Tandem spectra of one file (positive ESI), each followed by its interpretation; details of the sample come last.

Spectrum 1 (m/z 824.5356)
95.086:4[C7H11+] 102.055:5[C4H8NO2+] 120.966:45 124.037:15[C4H7NNaO2+] 184.073:9 222.014:100[C4H10NNaO6P+] 265.252:3 441.238:4 603.535:8 625.517:3
Identity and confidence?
Ion C43H80NNaO10P+, likely [M+Na]+ of C43H80NO10P; structure open. Likely class: Glycerophospholipids. Estimated probability 0.96. Retention 3187 s.
Chance of each structure for C43H80NO10P [M+Na]+: CCCCCCCCC=CCCCCCCCC(=O)OCC(COP(=O)(O)OCC(N)C(=O)OC)OC(=O)CCCCCCCC=CCCCCCCCC: 25% | CCCCCCCCC=CCCCCCCCC(=O)OCC(COP(=O)(O)OCCNCC(=O)O)OC(=O)CCCCCCCC=CCCCCCCCC (in silico): 5% | none of these: 70%

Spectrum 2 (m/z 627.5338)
93.070:35[C7H9+] 95.085:50[C7H11+] 97.101:21[C7H13+] 107.085:30[C8H11+] 109.101:35[C8H13+] 121.101:42[C9H13+] 123.117:17[C9H15+] 135.117:36[C10H15+] 339.289:100[C21H39O3+] 627.534:49[C41H71O4+ (precursor)]
What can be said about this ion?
Ion C41H71O4+, likely [M+H-H2O]+ of C41H72O5; structure open. Likely class: Glycerolipids. Estimated probability 0.95. Retention 3080 s.

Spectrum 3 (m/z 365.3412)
95.086:67[C7H11+] 109.101:97[C8H13+] 113.060:100[C6H9O2+] 123.117:93[C9H15+] 137.096:36[C9H13O+] 137.132:77[C10H17+] 151.148:66[C11H19+] 155.106:45[C9H15O2+] 347.330:35[C24H43O+ loss of H2O] 365.340:44[C24H45O2+ (precursor)]
What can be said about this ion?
Composition C24H45O2+; not identified further. Estimated probability 0.96. Retention 2407 s.

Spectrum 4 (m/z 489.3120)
265.061:1 321.125:19[C17H22O4P+ loss of C12H24] 377.187:100[C21H30O4P+ loss of C8H16] 433.249:28[C25H38O4P+ loss of C4H8] 489.312:2[C29H46O4P+ (precursor)]
What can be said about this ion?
Ion C29H46O4P+, likely [M+H]+ of C29H45O4P; structure open. Estimated probability 0.92. Retention 2500 s.
Chance of each structure for C29H45O4P [M+H]+: bis(2,4-ditert-butylphenyl) methyl phosphate, COP(=O)(Oc1ccc(C(C)(C)C)cc1C(C)(C)C)Oc1ccc(C(C)(C)C)cc1C(C)(C)C: 30% | none of these: 70%

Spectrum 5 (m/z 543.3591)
225.067:2 281.130:3 375.171:14[C21H28O4P+ loss of C12H24] 431.234:100[C25H36O4P+ loss of C8H16] 469.286:2 487.297:59[C29H44O4P+ loss of C4H8] 543.359:10[C33H52O4P+ (precursor)]
What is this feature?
Ion C33H52O4P+, likely [M+H]+ of C33H51O4P; structure open. Estimated probability 0.91. Retention 2490 s.
Chance of each structure for C33H51O4P [M+H]+: CCC(C)OP1(=O)Oc2c(cc(C(C)(C)C)cc2C(C)(C)C)Cc2cc(C(C)(C)C)cc(C(C)(C)C)c2O1: 14% | none of these: 86%

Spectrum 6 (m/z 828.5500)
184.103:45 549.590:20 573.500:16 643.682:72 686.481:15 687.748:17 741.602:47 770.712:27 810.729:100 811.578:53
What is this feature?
Unknown. Retention 2789 s.

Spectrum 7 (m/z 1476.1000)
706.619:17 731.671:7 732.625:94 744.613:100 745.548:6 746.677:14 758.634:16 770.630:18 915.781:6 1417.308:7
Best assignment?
Unknown. Retention 3223 s.

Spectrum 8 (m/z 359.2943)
95.086:100[C7H11+] 97.101:31[C7H13+] 105.070:28[C8H9+] 109.101:68[C8H13+] 111.117:10[C8H15+] 121.065:15[C8H9O+] 123.117:38[C9H15+] 137.132:17[C10H17+] 221.226:7[C16H29+ loss of C8H10O2] 239.237:26[C16H31O+ loss of C8H8O]
Identity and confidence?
Composition C24H39O2+; not identified further. Estimated probability 0.99. Retention 2823 s.
Chance of each structure: 1-Phenyloctadecane-1,3-dione, CCCCCCCCCCCCCCCC(=O)CC(=O)c1ccccc1 as [M+H]+: 7% | [(2R)-2-hydroxy-2-phenylethyl] hexadecanoate, CCCCCCCCCCCCCCCC(=O)OCC(O)c1ccccc1 as [M+H-H2O]+: 4% | (4-ethenylphenyl) hexadecanoate, C=Cc1ccc(OC(=O)CCCCCCCCCCCCCCC)cc1 as [M+H]+: 3% | [(Z)-2-phenylethenyl] hexadecanoate, CCCCCCCCCCCCCCCC(=O)OC=Cc1ccccc1 as [M+H]+ (in silico): 3% | none of these: 83%

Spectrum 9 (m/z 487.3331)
263.083:2 319.146:26[C18H24O3P+ loss of C12H24] 375.208:100[C22H32O3P+ loss of C8H16] 431.271:14[C26H40O3P+ loss of C4H8]
Which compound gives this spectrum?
Ion C30H48O3P+, likely [M+H]+ of C30H47O3P; structure open. Estimated probability 0.98. Retention 2647 s.
Chance of each structure for C30H47O3P [M+H]+: CCP(=O)(Oc1ccc(C(C)(C)C)cc1C(C)(C)C)Oc1ccc(C(C)(C)C)cc1C(C)(C)C (in silico): 8% | bis(2,4-ditert-butyl-6-methylphenyl) hydrogen phosphite, Cc1cc(C(C)(C)C)cc(C(C)(C)C)c1OP(O)Oc1c(C)cc(C(C)(C)C)cc1C(C)(C)C: 6% | bis(2,4-ditert-butylphenyl) ethyl phosphite, CCOP(Oc1ccc(C(C)(C)C)cc1C(C)(C)C)Oc1ccc(C(C)(C)C)cc1C(C)(C)C: 4% | bis(2,6-ditert-butyl-4-methylphenyl) hydrogen phosphite, Cc1cc(C(C)(C)C)c(OP(O)Oc2c(C(C)(C)C)cc(C)cc2C(C)(C)C)c(C(C)(C)C)c1: 4% | none of these: 78%

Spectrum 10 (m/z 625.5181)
91.054:30[C7H7+] 93.070:41[C7H9+] 95.086:71[C7H11+] 105.070:25[C8H9+] 107.086:30[C8H11+] 109.101:40[C8H13+] 119.085:32[C9H11+] 121.101:37[C9H13+] 339.289:56[C21H39O3+] 625.519:100[C41H69O4+ (precursor)]
What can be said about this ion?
Ion C41H69O4+, likely [M+H-H2O]+ of C41H70O5; structure open. Likely class: Glycerolipids. Estimated probability 0.98. Retention 2910 s.

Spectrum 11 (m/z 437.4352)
95.085:46[C7H11+] 97.101:72[C7H13+] 109.101:100[C8H13+] 111.117:81[C8H15+] 123.117:71[C9H15+] 125.132:34[C9H17+] 137.132:46[C10H17+] 149.132:17[C11H17+] 151.148:59[C11H19+] 165.163:20[C12H21+]
Identity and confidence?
Ion C29H57O2+, likely [M+H]+ of C29H56O2; structure open. Estimated probability 0.86. Retention 2525 s.

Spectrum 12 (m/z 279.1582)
90.925:1 90.936:1 99.865:1 106.892:1 149.023:100[C8H5O3+ loss of C8H18O] 149.962:1 211.901:2 220.772:1 265.780:1
Annotation?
Ion C16H23O4+, likely [M+H]+ of C16H22O4; structure open. Likely class: Benzene and substituted derivatives. Estimated probability 0.92. Retention 3153 s.
Chance of each structure for C16H22O4 [M+H]+: Diisobutyl phthalate, CC(C)COC(=O)c1ccccc1C(=O)OCC(C)C: 30% | Dibutyl phthalate, CCCCOC(=O)c1ccccc1C(=O)OCCCC: 6% | Octyl hydrogen phthalate, CCCCCCCCOC(=O)c1ccccc1C(=O)O: 6% | none of these: 58%

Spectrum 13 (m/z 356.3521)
95.085:17[C7H11+] 97.101:21[C7H13+] 100.112:23[C6H14N+] 109.101:17[C8H13+] 296.330:29[C20H42N+ loss of C2H4O2] 312.363:27[C21H46N+ loss of CO2] 313.365:19 326.341:100[C21H44NO+ loss of CH2O] 338.350:39 338.375:51
Identity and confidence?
Composition C22H46NO2+; not identified further. Estimated probability 0.97. Retention 2880 s.

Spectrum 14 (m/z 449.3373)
123.048:6 389.329:6 391.354:18 393.347:6[C24H45N2O2+ loss of C2O2] 403.438:5 413.440:16 419.400:5 431.327:100[C26H43N2O3+ loss of H2O] 432.351:11 433.172:8
Annotation?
Composition C26H45N2O4+; not identified further. Estimated probability 0.90. Retention 2723 s.

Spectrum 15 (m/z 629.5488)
95.086:72[C7H11+] 97.101:22[C7H13+] 107.085:16[C8H11+] 109.101:49[C8H13+] 121.101:31[C9H13+] 123.117:19[C9H15+] 135.117:23[C10H15+] 265.252:22[C18H33O+] 291.267:15[C20H35O+] 629.550:100[C41H73O4+ (precursor)]
Identity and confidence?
Best ion formula, uncertain: C41H73O4+. Retention 3145 s.

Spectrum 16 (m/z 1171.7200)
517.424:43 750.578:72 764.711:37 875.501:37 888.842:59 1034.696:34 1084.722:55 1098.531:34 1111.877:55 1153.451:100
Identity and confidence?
Not annotated. Retention 2531 s.

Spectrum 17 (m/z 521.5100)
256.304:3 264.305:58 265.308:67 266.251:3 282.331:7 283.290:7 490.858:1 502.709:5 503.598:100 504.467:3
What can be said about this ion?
Unknown. Retention 3087 s.

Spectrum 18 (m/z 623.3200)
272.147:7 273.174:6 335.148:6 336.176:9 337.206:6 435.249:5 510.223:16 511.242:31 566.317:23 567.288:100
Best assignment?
Not annotated. Retention 2521 s.

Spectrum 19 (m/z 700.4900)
146.982:100[C2H5NaO4P+] 184.073:74 185.077:6 314.341:4 413.206:4[C19H35NaO6P+] 472.280:2[C22H44NNaO6P+] 495.441:44 517.422:77 641.415:66[C33H63NaO8P+ loss of C3H9N] 700.488:43[C36H72NNaO8P+ (precursor)]
Which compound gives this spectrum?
C36H72NO8P, [M+Na]+: PC 14:0_14:0 or an isomer (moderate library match). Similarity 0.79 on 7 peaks. Retention 2942 s.

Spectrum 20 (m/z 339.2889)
95.085:26[C7H11+] 97.101:19[C7H13+] 109.101:19[C8H13+] 111.117:10[C8H15+] 121.101:11[C9H13+] 123.117:9[C9H15+] 135.117:12[C10H15+] 149.132:7[C11H17+ loss of C10H22O3] 265.252:6[C18H33O+ loss of C3H6O2] 339.289:100[C21H39O3+ (precursor)]
Annotation?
Composition C21H39O3+; not identified further. Estimated probability 1.00. Retention 2648 s.

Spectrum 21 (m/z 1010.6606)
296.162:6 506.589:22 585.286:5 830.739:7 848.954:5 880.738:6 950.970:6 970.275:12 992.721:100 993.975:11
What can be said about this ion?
No annotation. Retention 2942 s.

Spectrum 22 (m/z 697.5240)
146.982:16[C2H5NaO4P+] 474.466:3 492.477:3 514.459:100 638.451:47[C34H66NNaO6P+ loss of C3H9N] 697.524:4[C37H75N2NaO6P+ (precursor)]
Best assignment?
[M+Na]+ of SM 32:1;O2, C37H75N2O6P. Estimated probability 0.97. Retention 2850 s.

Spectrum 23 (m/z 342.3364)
90.091:8[C4H12NO+] 95.085:7[C7H11+] 282.315:29[C19H40N+ loss of C2H4O2] 296.330:59[C20H42N+ loss of CH2O2] 298.313:6 300.325:20[C19H42NO+ loss of C2H2O] 311.294:100[C20H39O2+ loss of CH5N] 312.325:28[C20H42NO+ loss of CH2O] 324.362:48 325.984:6
What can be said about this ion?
Ion C21H44NO2+, likely [M+H]+ of C21H43NO2; structure open. Estimated probability 0.92. Retention 2620 s.
Chance of each structure for C21H43NO2 [M+H]+: CCCCCCCCCCCCCCCNC(CC(C)C)C(=O)O: 14% | CCCCCCCCCCCCCCCNC(C(=O)O)C(C)CC: 9% | none of these: 77%

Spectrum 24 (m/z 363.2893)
91.054:12[C7H7+] 93.070:37[C7H9+] 95.085:55[C7H11+] 107.085:27[C8H11+] 109.101:32[C8H13+] 121.101:26[C9H13+] 123.117:11[C9H15+] 133.101:10[C10H13+] 135.117:17[C10H15+] 363.289:100[C23H39O3+ (precursor)]
Identity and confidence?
[M+H-H2O]+ of MG 20:3, C23H40O4. Estimated probability 0.93. Retention 2945 s.

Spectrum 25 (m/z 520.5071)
95.086:7[C7H11+] 97.101:7[C7H13+] 109.101:5[C8H13+] 121.101:10[C9H13+] 135.117:7[C10H15+] 184.073:6 264.268:24[C18H34N+] 280.263:45[C18H34NO+] 502.499:100[C34H64NO+ loss of H2O] 520.509:23[C34H66NO2+ (precursor)]
Identity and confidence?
Composition C34H66NO2+; not identified further. Likely class: Sphingolipids. Estimated probability 1.00. Retention 3197 s.

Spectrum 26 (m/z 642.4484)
93.070:16[C7H9+] 95.085:15[C7H11+] 107.085:15[C8H11+] 121.101:19[C9H13+] 129.054:17[C6H9O3+] 182.190:25[C12H24N+] 205.195:17[C15H25+] 271.241:21[C20H31+] 280.167:34[C12H27NO4P+] 363.289:100[C23H39O3+]
Annotation?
Composition C35H65NO7P+; not identified further. Estimated probability 1.00. Retention 2891 s.

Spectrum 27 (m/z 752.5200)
146.982:83[C2H5NaO4P+] 184.073:29 439.221:4 476.313:1 498.292:1 547.471:34 569.453:100 693.445:61[C37H67NaO8P+ loss of C3H9N] 752.517:38[C40H76NNaO8P+ (precursor)]
Which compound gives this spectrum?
Ion C40H76NNaO8P+, likely [M+Na]+ of C40H76NO8P; structure open. Likely class: Glycerophospholipids. Estimated probability 0.98. Retention 3085 s.

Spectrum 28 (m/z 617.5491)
95.085:100[C7H11+] 97.101:34[C7H13+] 107.086:13[C8H11+] 109.101:63[C8H13+] 121.101:26[C9H13+] 123.117:26[C9H15+] 135.117:20[C10H15+] 137.132:15[C10H17+] 161.096:19[C11H13O+] 617.549:75[C40H73O4+ (precursor)]
Which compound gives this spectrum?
Composition C40H73O4+; not identified further. Estimated probability 0.94. Retention 3220 s.

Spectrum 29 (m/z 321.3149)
95.086:9[C7H11+] 97.101:12[C7H13+] 109.101:8[C8H13+] 111.117:8[C8H15+] 121.101:5[C9H13+] 123.117:6[C9H15+ loss of C13H26O] 135.117:6[C10H15+ loss of C12H26O] 149.132:5[C11H17+ loss of C11H24O] 303.304:19[C22H39+ loss of H2O] 321.315:100[C22H41O+ (precursor)]
Identity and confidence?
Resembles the [M+H-H2O]+ spectrum of Lactobacillic acid (CCCCCCC1CC1CCCCCCCCCC(=O)O, m/z 279.2682); the precursor differs by +C3H6. That gives C22H41O+. Retention 2456 s.

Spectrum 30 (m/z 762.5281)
95.085:5[C7H11+] 109.101:3 125.000:3 184.073:100 185.077:14 186.078:4 239.237:4 265.254:3 313.273:3 577.519:62[C37H69O4+ loss of C3H8NO6P]
What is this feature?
Fragments are those of a phosphatidylserine. Mass fits PS 34:1, C40H76NO10P, as [M+H]+. Only the total of carbons and double bonds is known. Retention 3104 s.

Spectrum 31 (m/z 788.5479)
95.085:7[C7H11+] 109.101:4[C8H13+] 121.101:4 135.116:4 184.073:100[C5H15NO4P+] 185.077:7 265.252:11[C18H33O+] 339.289:6[C21H39O3+] 352.283:6[C21H38NO3+] 603.534:66[C39H71O4+ loss of C3H8NO6P]
Annotation?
Ion C42H79NO10P+, likely [M+H]+ of C42H78NO10P; structure open. Likely class: Glycerophospholipids. Estimated probability 0.98. Retention 3108 s.

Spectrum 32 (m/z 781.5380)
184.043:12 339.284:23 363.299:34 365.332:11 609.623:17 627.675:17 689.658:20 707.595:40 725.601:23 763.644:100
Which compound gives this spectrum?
Unknown. Retention 2953 s.

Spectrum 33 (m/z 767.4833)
120.966:73 309.242:85[C19H33O3+] 311.258:25[C19H35O3+] 331.224:29[C19H32NaO3+] 337.273:23[C21H37O3+] 339.289:91[C21H39O3+] 429.201:100 431.217:26 457.232:24 459.247:60
Best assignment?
Ion C40H73NaO10P+, likely [M+Na]+ of C40H73O10P; structure open. Likely class: Glycerophospholipids. Estimated probability 0.93. Retention 2585 s.

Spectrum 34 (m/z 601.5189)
93.070:25[C7H9+] 95.085:59[C7H11+] 97.101:20[C7H13+] 107.085:20[C8H11+] 109.101:42[C8H13+] 121.101:31[C9H13+] 123.117:20[C9H15+] 135.117:22[C10H15+] 339.289:21[C21H39O3+] 601.519:100[C39H69O4+ (precursor)]
Annotation?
Ion C39H69O4+, likely [M+H-H2O]+ of C39H70O5; structure open. Likely class: Glycerolipids. Estimated probability 0.95. Retention 3019 s.

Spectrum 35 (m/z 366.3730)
95.086:16[C7H11+] 97.101:23[C7H13+] 109.101:14[C8H13+] 111.117:15[C8H15+] 114.091:13[C6H12NO+] 135.117:14[C10H15+] 149.132:11[C11H17+] 331.336:32[C24H43+ loss of H2O + NH3] 349.346:36[C24H45O+ loss of NH3] 366.373:100[C24H48NO+ (precursor)]
What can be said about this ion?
Ion C24H48NO+, likely [M+H]+ of C24H47NO; structure open. Likely class: Fatty Acyls. Estimated probability 0.98. Retention 2956 s.

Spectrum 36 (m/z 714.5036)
95.085:16[C7H11+] 97.101:5[C7H13+] 109.101:8[C8H13+] 121.101:9[C9H13+] 123.117:6[C9H15+] 135.117:8[C10H15+] 184.073:100[C5H15NO4P+] 237.221:5[C16H29O+] 311.258:5[C19H35O3+] 573.487:24[C37H65O4+ loss of C2H8NO4P]
Identity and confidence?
Composition C39H73NO8P+; not identified further. Estimated probability 0.98. Retention 3190 s.

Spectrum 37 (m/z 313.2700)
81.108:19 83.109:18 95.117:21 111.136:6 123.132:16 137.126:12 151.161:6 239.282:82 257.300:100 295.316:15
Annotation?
No annotation. Retention 2975 s.

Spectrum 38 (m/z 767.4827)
95.086:3 120.966:51 195.003:8[C3H9NaO6P+] 309.242:79[C19H33O3+] 331.224:32 339.289:85[C21H39O3+] 361.271:9 429.201:100 459.248:56 767.473:4[C40H73NaO10P+ (precursor)]
What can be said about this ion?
Ion C40H73NaO10P+, likely [M+Na]+ of C40H73O10P; structure open. Estimated probability 0.93. Retention 2649 s.

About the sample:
Organism: Homo sapiens
Mass spectrometer: LTQ Orbitrap Velos
This injection: extract: MPLEx chloroform/methanol, lipid phase; method: lipidomics, positive mode, LC-MS/MS, LTQ Orbitrap Velos; material: primary human airway epithelial cells; treatment: icMERS-CoV infection; time: 0 h
Study: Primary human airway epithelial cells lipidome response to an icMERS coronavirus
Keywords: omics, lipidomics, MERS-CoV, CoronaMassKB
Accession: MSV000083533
